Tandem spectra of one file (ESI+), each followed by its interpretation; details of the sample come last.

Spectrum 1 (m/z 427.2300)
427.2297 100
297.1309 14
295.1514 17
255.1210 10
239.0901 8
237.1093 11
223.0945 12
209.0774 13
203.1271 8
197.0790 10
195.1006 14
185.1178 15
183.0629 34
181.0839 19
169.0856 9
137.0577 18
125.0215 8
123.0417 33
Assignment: Ion C20H36NaO8+, likely [M+Na]+ of C20H36O8; structure open. Confidence 0.92. Eluted at 302 s.
Fragment ions: 123.0417 = C5H8NaO2+; 125.0215 = C4H6NaO3+; 137.0577 = C6H10NaO2+; 169.0856 = C9H13O3+; 181.0839 = C8H14NaO3+; 183.0629 = C7H12NaO4+; 185.1178 = C10H17O3+; 197.0790 = C8H14NaO4+; 203.1271 = C10H19O4+; 223.0945 = C10H16NaO4+; 237.1093 = C11H18NaO4+; 239.0901 = C10H16NaO5+; 255.1210 = C11H20NaO5+; 295.1514 = C14H24NaO5+; 297.1309 = C13H22NaO6+; 427.2297 = precursor

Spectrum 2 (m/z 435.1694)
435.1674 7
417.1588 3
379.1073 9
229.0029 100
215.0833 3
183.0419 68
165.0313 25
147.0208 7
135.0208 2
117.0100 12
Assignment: Ion C19H33O7P2+, likely [M+H]+ of C19H32O7P2; structure open. Likely class: Benzene and substituted derivatives. Confidence 0.94. Eluted at 454 s.
Fragment ions: 147.0208 = C5H8O3P+; 165.0313 = C5H10O4P+; 229.0029 = C5H11O6P2+; 379.1073 = C15H25O7P2+ loss of C4H8; 435.1674 = precursor
Ranked candidates for C19H32O7P2 [M+H]+: CC(C)(C)c1ccc(OP2OCC(CO)(COP(O)O)CO2)c(C(C)(C)C)c1 (in silico) (20%); other (80%)

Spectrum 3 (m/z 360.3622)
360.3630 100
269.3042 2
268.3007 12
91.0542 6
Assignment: Cetalkonium, CCCCCCCCCCCCCCCC[N+](C)(C)Cc1ccccc1 or a close isomer (C25H46N, [M]+). Likely class: Benzene and substituted derivatives. Confidence 0.97. Eluted at 563 s.
Fragment ions: 91.0542 = C7H7+; 268.3007 = C18H38N+ loss of C7H8; 360.3630 = precursor
Ranked candidates for C25H46N [M]+: Cetalkonium, CCCCCCCCCCCCCCCC[N+](C)(C)Cc1ccccc1 (97%); other (3%)

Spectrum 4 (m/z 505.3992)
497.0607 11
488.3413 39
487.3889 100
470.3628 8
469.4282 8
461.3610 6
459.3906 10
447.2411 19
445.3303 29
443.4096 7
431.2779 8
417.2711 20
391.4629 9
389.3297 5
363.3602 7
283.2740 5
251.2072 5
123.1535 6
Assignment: Composition C30H53N2O4+; not identified further. Confidence 0.92. Eluted at 974 s.
Fragment ions: 283.2740 = C17H35N2O+; 445.3303 = C28H45O4+ loss of C2H8N2; 461.3610 = C29H49O4+ loss of CH4N2; 470.3628 = C30H48NO3+ loss of H2O + NH3; 487.3889 = C30H51N2O3+ loss of H2O

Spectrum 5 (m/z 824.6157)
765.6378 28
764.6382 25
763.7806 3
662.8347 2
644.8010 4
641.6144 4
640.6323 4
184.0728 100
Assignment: Composition C47H87NO8P+; not identified further. Likely class: Glycerophospholipids. Confidence 1.00. Eluted at 1304 s.
Fragment ions: 184.0728 = C5H15NO4P+

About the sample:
Organism or sample type: Homo sapiens
Mass spectrometer: LTQ Orbitrap Velos
Preparation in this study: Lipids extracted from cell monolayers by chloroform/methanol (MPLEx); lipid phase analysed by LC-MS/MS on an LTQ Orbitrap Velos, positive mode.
Extract: chloroform/methanol lipid phase (MPLEx)
Material: hepatocarcinoma cell line cells
Treatment: Ebola virus infection
Method: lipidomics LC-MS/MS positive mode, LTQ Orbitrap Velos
Time: 8 h
Title: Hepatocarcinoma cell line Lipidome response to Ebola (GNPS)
